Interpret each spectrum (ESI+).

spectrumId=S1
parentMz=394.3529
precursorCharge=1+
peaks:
377.327 / 64 "C21H45O5+";
195.123 / 96 "C8H19O5+";
177.113 / 13;
151.097 / 11 "C6H15O4+";
149.024 / 3;
133.086 / 51;
111.117 / 3;
107.071 / 6 "C4H11O3+";
99.117 / 3;
89.060 / 100;
87.044 / 2;
85.101 / 35 "C6H13+";
83.086 / 3
ID: Likely formula C21H44O5 ([M+NH4]+, ion C21H48NO5+). Observed at 661 s.
Possible structures for C21H44O5 [M+NH4]+ (probability): 2-[2-[2-(2-tridecoxyethoxy)ethoxy]ethoxy]ethanol, CCCCCCCCCCCCCOCCOCCOCCOCCO, p=13%; 2-[2-[2-(2-tridecan-7-yloxyethoxy)ethoxy]ethoxy]ethanol, CCCCCCC(CCCCCC)OCCOCCOCCOCCO, p=6%; CCCCCCCCCCCC(C)OCCOCCOCCOCCO (in silico), p=4%; other, p=77%

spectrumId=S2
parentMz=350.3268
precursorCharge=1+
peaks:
333.302 / 20 "C19H41O4+";
309.291 / 3;
309.225 / 3;
151.097 / 100 "C6H15O4+";
133.086 / 22;
117.055 / 6 "C5H9O3+";
107.070 / 8 "C4H11O3+";
97.101 / 2;
89.060 / 85;
87.044 / 3;
85.101 / 44 "C6H13+";
83.086 / 4;
81.070 / 2
ID: Likely formula C19H40O4 ([M+NH4]+, ion C19H44NO4+). Likely class: Organooxygen compounds. Observed at 662 s.
Possible structures for C19H40O4 [M+NH4]+ (probability): 2-[2-(2-tridecoxyethoxy)ethoxy]ethanol, CCCCCCCCCCCCCOCCOCCOCCO, p=48%; other, p=52%

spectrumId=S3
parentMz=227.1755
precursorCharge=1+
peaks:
227.176 / 49 "C12H23N2O2+ (precursor)";
209.165 / 35 "C12H21N2O+";
100.112 / 100 "C6H14N+";
83.086 / 4 "C6H11+"
ID: The ion is C12H23N2O2+. Observed at 664 s.

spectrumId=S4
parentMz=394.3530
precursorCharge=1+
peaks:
195.123 / 100 "C8H19O5+";
177.112 / 8;
151.097 / 7 "C6H15O4+";
133.086 / 43;
107.070 / 6 "C4H11O3+";
89.060 / 73;
85.101 / 3
ID: Likely formula C21H44O5 ([M+NH4]+, ion C21H48NO5+). Observed at 668 s.
Possible structures for C21H44O5 [M+NH4]+ (probability): 2-[2-[2-(2-tridecoxyethoxy)ethoxy]ethoxy]ethanol, CCCCCCCCCCCCCOCCOCCOCCOCCO, p=13%; 2-[2-[2-(2-tridecan-7-yloxyethoxy)ethoxy]ethoxy]ethanol, CCCCCCC(CCCCCC)OCCOCCOCCOCCO, p=6%; CCCCCCCCCCCC(C)OCCOCCOCCOCCO (in silico), p=4%; other, p=77%

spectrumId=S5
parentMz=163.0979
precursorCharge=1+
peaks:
163.098 / 90 "C8H11N4+ (precursor)";
146.071 / 2;
140.082 / 18;
136.087 / 36 "C7H10N3+";
123.079 / 36 "C6H9N3+•";
122.071 / 100 "C6H8N3+";
121.076 / 3;
98.071 / 3;
97.076 / 14 "C5H9N2+";
95.060 / 10 "C5H7N2+";
82.053 / 33;
81.045 / 31 "C4H5N2+"
ID: The ion is C8H11N4+. Observed at 668 s.

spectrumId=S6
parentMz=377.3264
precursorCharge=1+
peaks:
195.123 / 60 "C8H19O5+";
177.113 / 8;
151.097 / 10 "C6H15O4+";
133.086 / 54;
121.101 / 2;
107.070 / 8 "C4H11O3+";
89.060 / 100;
85.101 / 4 "C6H13+";
83.086 / 3
ID: Likely formula C21H44O5 ([M+H]+, ion C21H45O5+). Observed at 669 s.
Possible structures for C21H44O5 [M+H]+ (probability): 2-[2-[2-(2-tridecoxyethoxy)ethoxy]ethoxy]ethanol, CCCCCCCCCCCCCOCCOCCOCCOCCO, p=46%; 2-[2-[2-[2-(11-methyldodecoxy)ethoxy]ethoxy]ethoxy]ethanol, CC(C)CCCCCCCCCCOCCOCCOCCOCCO, p=3%; other, p=51%

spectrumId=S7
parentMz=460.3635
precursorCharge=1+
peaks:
395.038 / 6;
243.159 / 100 "C13H23O4+";
211.053 / 5;
199.133 / 9 "C11H19O3+";
186.093 / 5;
135.081 / 13 "C9H11O+";
131.071 / 7 "C6H11O3+";
119.086 / 64 "C9H11+";
113.096 / 45 "C7H13O+";
113.060 / 13 "C6H9O2+";
109.101 / 14 "C8H13+";
107.086 / 6 "C8H11+";
99.044 / 6 "C5H7O2+";
95.086 / 36 "C7H11+";
85.065 / 6 "C5H9O+";
83.086 / 7 "C6H11+";
81.070 / 6 "C6H9+"
ID: Ion formula probably C25H50NO6+. Observed at 670 s.

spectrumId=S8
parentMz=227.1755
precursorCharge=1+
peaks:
227.176 / 50 "C12H23N2O2+ (precursor)";
209.165 / 33 "C12H21N2O+";
100.112 / 100 "C6H14N+";
83.086 / 4
ID: The ion is C12H23N2O2+. Observed at 671 s.

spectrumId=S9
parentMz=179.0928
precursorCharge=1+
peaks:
179.093 / 23 "C8H11N4O+ (precursor)";
162.103 / 3;
161.083 / 4 "C8H9N4+";
138.103 / 6;
138.067 / 4 "C6H8N3O+";
137.082 / 100 "C6H9N4+";
136.087 / 4 "C7H10N3+";
124.087 / 2;
120.056 / 5 "C6H6N3+";
110.071 / 5 "C5H8N3+";
97.076 / 2;
97.040 / 3;
96.056 / 4;
95.061 / 21 "C5H7N2+";
81.045 / 3
ID: The ion is C8H11N4O+. Observed at 672 s.

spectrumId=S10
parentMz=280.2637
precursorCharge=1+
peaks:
280.264 / 64 "C18H34NO+ (precursor)";
263.237 / 71 "C18H31O+";
245.227 / 73 "C18H29+";
179.180 / 19 "C13H23+";
175.148 / 20;
161.133 / 28;
149.133 / 23 "C11H17+";
147.117 / 26 "C11H15+";
137.133 / 24 "C10H17+";
135.117 / 22 "C10H15+";
133.101 / 36 "C10H13+";
123.117 / 35 "C9H15+";
121.101 / 28 "C9H13+";
119.086 / 24 "C9H11+";
114.092 / 19 "C6H12NO+";
109.101 / 74 "C8H13+";
107.086 / 41 "C8H11+";
97.101 / 33 "C7H13+";
95.086 / 100 "C7H11+";
93.070 / 21 "C7H9+";
83.086 / 50 "C6H11+";
81.070 / 99 "C6H9+"
ID: The ion is C18H34NO+. Observed at 672 s.

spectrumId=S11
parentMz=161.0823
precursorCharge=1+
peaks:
161.082 / 100 "C8H9N4+ (precursor)";
138.066 / 13;
134.071 / 13 "C7H8N3+";
121.064 / 90 "C6H7N3+•";
120.056 / 65 "C6H6N3+";
119.060 / 4 "C7H7N2+";
111.055 / 2;
107.060 / 3;
96.044 / 3;
95.061 / 4 "C5H7N2+";
93.045 / 19 "C5H5N2+";
79.029 / 15 "C4H3N2+"
ID: The ion is C8H9N4+. Observed at 673 s.

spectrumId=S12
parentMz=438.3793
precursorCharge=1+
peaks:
421.353 / 11 "C23H49O6+";
365.979 / 2;
278.146 / 3;
239.149 / 77 "C10H23O6+";
206.220 / 3;
195.123 / 6 "C8H19O5+";
177.112 / 10;
151.096 / 8 "C6H15O4+";
133.086 / 69;
109.101 / 3;
97.959 / 2;
92.085 / 2;
89.060 / 100;
85.101 / 6 "C6H13+";
81.070 / 4 "C6H9+"
ID: Likely formula C23H48O6 ([M+NH4]+, ion C23H52NO6+). Observed at 673 s.
Possible structures for C23H48O6 [M+NH4]+ (probability): 2-[2-[2-[2-(2-tridecoxyethoxy)ethoxy]ethoxy]ethoxy]ethanol, CCCCCCCCCCCCCOCCOCCOCCOCCOCCO, p=30%; other, p=70%

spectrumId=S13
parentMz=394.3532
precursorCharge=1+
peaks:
377.327 / 21 "C21H45O5+";
271.264 / 2;
219.121 / 2;
210.123 / 2;
195.123 / 85 "C8H19O5+";
177.113 / 9;
151.097 / 11 "C6H15O4+";
133.086 / 47;
130.086 / 18;
113.071 / 6;
112.076 / 26;
107.070 / 6 "C4H11O3+";
89.060 / 100;
85.101 / 9 "C6H13+";
85.065 / 2;
84.081 / 2;
83.086 / 3
ID: The ion is C21H48NO5+. Likely class: Organooxygen compounds. Observed at 673 s.

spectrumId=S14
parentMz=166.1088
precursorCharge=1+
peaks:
166.109 / 29 "C7H12N5+ (precursor)";
149.082 / 16 "C7H9N4+";
148.087 / 4;
138.066 / 2;
125.082 / 100 "C5H9N4+";
124.087 / 57 "C6H10N3+";
123.092 / 3;
123.075 / 3;
107.061 / 6 "C6H7N2+";
83.061 / 4
ID: The ion is C7H12N5+. Observed at 674 s.

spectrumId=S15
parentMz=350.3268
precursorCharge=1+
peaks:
333.300 / 4 "C19H41O4+";
250.188 / 5;
249.186 / 5;
202.856 / 3;
192.148 / 4;
151.097 / 100 "C6H15O4+";
133.086 / 18;
117.054 / 6 "C5H9O3+";
107.070 / 4 "C4H11O3+";
89.060 / 90;
87.044 / 3;
85.101 / 13 "C6H13+";
81.070 / 3
ID: Likely formula C19H40O4 ([M+NH4]+, ion C19H44NO4+). Observed at 675 s.
Possible structures for C19H40O4 [M+NH4]+ (probability): 2-[2-(2-tridecoxyethoxy)ethoxy]ethanol, CCCCCCCCCCCCCOCCOCCOCCO, p=50%; 2-[2-(2-tridecan-2-yloxyethoxy)ethoxy]ethanol, CCCCCCCCCCCC(C)OCCOCCOCCO, p=9%; other, p=41%

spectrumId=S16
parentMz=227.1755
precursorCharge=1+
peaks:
227.176 / 53 "C12H23N2O2+ (precursor)";
209.165 / 37 "C12H21N2O+";
186.077 / 2;
100.112 / 100 "C6H14N+";
83.086 / 4
ID: The ion is C12H23N2O2+. Observed at 677 s.

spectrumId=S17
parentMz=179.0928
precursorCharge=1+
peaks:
179.094 / 21 "C8H11N4O+ (precursor)";
162.103 / 4;
161.082 / 5 "C8H9N4+";
138.103 / 6;
138.066 / 4 "C6H8N3O+";
137.082 / 100 "C6H9N4+";
136.087 / 5 "C7H10N3+";
124.087 / 3;
122.071 / 3;
120.056 / 4;
111.092 / 2;
110.072 / 4;
97.076 / 4;
97.040 / 4;
96.056 / 4 "C4H6N3+";
95.061 / 21 "C5H7N2+";
81.045 / 4
ID: The ion is C8H11N4O+. Observed at 677 s.

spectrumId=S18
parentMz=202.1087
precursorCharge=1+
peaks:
202.109 / 45 "C10H12N5+ (precursor)";
179.093 / 21;
175.098 / 5 "C9H11N4+";
162.090 / 4;
161.082 / 100 "C8H9N4+";
150.066 / 3;
136.087 / 3;
134.071 / 6 "C7H8N3+";
122.071 / 2;
121.064 / 5;
120.056 / 18 "C6H6N3+";
119.061 / 2;
95.060 / 2;
93.045 / 10 "C5H5N2+";
79.029 / 8 "C4H3N2+"
ID: The ion is C10H12N5+. Observed at 679 s.

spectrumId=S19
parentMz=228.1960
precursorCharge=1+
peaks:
228.197 / 16 "C13H26NO2+ (precursor)";
211.170 / 12 "C13H23O2+";
210.168 / 13;
193.159 / 38 "C13H21O+";
175.148 / 85 "C13H19+";
151.148 / 13 "C11H19+";
147.117 / 16 "C11H15+";
137.096 / 11;
135.117 / 8 "C10H15+";
133.101 / 25 "C10H13+";
119.086 / 21 "C9H11+";
111.080 / 12 "C7H11O+";
109.101 / 64 "C8H13+";
105.070 / 10 "C8H9+";
101.115 / 16;
100.112 / 19 "C6H14N+";
97.101 / 28 "C7H13+";
97.065 / 10 "C6H9O+";
95.086 / 100 "C7H11+";
93.070 / 15 "C7H9+";
83.086 / 37 "C6H11+";
81.070 / 38 "C6H9+"
ID: The ion is C13H26NO2+. Observed at 679 s.

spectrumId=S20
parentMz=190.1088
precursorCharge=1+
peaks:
190.108 / 27 "C9H12N5+ (precursor)";
175.148 / 3;
173.082 / 12 "C9H9N4+";
167.092 / 2;
163.098 / 5 "C8H11N4+";
150.090 / 6;
149.082 / 100 "C7H9N4+";
149.024 / 4;
148.087 / 9 "C8H10N3+";
148.074 / 3;
147.066 / 2;
132.056 / 5 "C7H6N3+";
124.087 / 9 "C6H10N3+";
122.072 / 7 "C6H8N3+";
119.086 / 2;
110.071 / 4;
108.064 / 3;
108.056 / 11 "C5H6N3+";
107.061 / 7 "C6H7N2+";
85.040 / 6;
81.046 / 3;
80.050 / 12 "C5H6N+"
ID: The ion is C9H12N5+. Observed at 679 s.

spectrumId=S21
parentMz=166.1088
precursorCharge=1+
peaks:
166.109 / 30 "C7H12N5+ (precursor)";
149.082 / 19 "C7H9N4+";
148.087 / 3;
125.082 / 100 "C5H9N4+";
124.087 / 45 "C6H10N3+";
123.092 / 2;
123.074 / 2;
107.061 / 4;
83.061 / 3
ID: The ion is C7H12N5+. Observed at 680 s.

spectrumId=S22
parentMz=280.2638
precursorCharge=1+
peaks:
280.264 / 44 "C18H34NO+ (precursor)";
263.237 / 64 "C18H31O+";
245.227 / 71 "C18H29+";
175.148 / 17;
163.148 / 16 "C12H19+";
161.133 / 26;
149.133 / 19 "C11H17+";
147.117 / 32 "C11H15+";
135.117 / 24 "C10H15+";
133.101 / 40 "C10H13+";
123.117 / 34 "C9H15+";
121.101 / 29 "C9H13+";
119.086 / 24 "C9H11+";
114.091 / 16 "C6H12NO+";
109.101 / 71 "C8H13+";
107.086 / 22 "C8H11+";
100.076 / 19 "C5H10NO+";
97.101 / 40 "C7H13+";
95.086 / 100 "C7H11+";
93.070 / 24 "C7H9+";
83.086 / 49 "C6H11+";
81.070 / 99 "C6H9+"
ID: The ion is C18H34NO+. Observed at 680 s.

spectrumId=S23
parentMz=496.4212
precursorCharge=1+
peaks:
283.175 / 67 "C12H27O7+";
239.149 / 4 "C10H23O6+";
195.123 / 4 "C8H19O5+";
177.112 / 17;
133.086 / 70;
89.060 / 100
ID: Likely formula C26H54O7 ([M+NH4]+, ion C26H58NO7+). Observed at 680 s.
Possible structures for C26H54O7 [M+NH4]+ (probability): 3,6,9,12,15,18-Hexaoxadotriacontan-1-ol, CCCCCCCCCCCCCCOCCOCCOCCOCCOCCOCCO, p=30%; CCCCCCCCCCCCC(C)OCCOCCOCCOCCOCCOCCO (in silico), p=7%; other, p=63%

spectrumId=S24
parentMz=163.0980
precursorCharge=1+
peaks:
163.098 / 99 "C8H11N4+ (precursor)";
146.072 / 2;
140.082 / 16;
136.087 / 40 "C7H10N3+";
123.079 / 37 "C6H9N3+•";
122.071 / 100 "C6H8N3+";
121.076 / 4 "C7H9N2+";
120.056 / 2;
98.071 / 3;
97.076 / 15 "C5H9N2+";
95.061 / 10 "C5H7N2+";
82.053 / 33;
81.045 / 33 "C4H5N2+"
ID: The ion is C8H11N4+. Observed at 681 s.

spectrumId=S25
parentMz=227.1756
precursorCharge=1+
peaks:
227.176 / 49 "C12H23N2O2+ (precursor)";
209.165 / 33 "C12H21N2O+";
100.112 / 100 "C6H14N+";
83.086 / 4
ID: The ion is C12H23N2O2+. Observed at 683 s.

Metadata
Source given for the study: environmental samples
MS platform: Q Exactive
Study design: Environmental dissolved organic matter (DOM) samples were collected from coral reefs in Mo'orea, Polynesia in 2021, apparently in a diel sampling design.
Material: reef water dissolved organic matter
Setting: coral reef
Data set: Moorea2021 Diel PearlJam Recharge
Keywords: Coral reefs, DOM
